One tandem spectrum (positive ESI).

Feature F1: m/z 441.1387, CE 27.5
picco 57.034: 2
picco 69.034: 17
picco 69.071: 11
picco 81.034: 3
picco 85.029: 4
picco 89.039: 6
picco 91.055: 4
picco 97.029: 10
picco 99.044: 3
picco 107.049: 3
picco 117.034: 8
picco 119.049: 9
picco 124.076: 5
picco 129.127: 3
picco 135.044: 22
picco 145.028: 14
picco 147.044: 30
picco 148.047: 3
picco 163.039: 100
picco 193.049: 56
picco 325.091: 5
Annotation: Likely formula C20H24O11 ([M+H]+, ion C20H25O11+).
Fragment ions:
- 69.034 C4H5O+
- 69.071 C5H9+
- 85.029 C4H5O2+
- 89.039 C7H5+
- 97.029 C5H5O2+
- 117.034 C8H5O+
- 119.049 C8H7O+
- 135.044 C8H7O2+
- 145.028 C9H5O2+
- 147.044 C9H7O2+
- 163.039 C9H7O3+
- 193.049 C10H9O4+
- 325.091 C15H17O8+

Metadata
Species named by the depositors: Alsophila spinulosa
Mass spectrometer: Q Exactive
Data set: Reference metabolome of Alsophila spinulosa, several tissues, redundant spectra removed
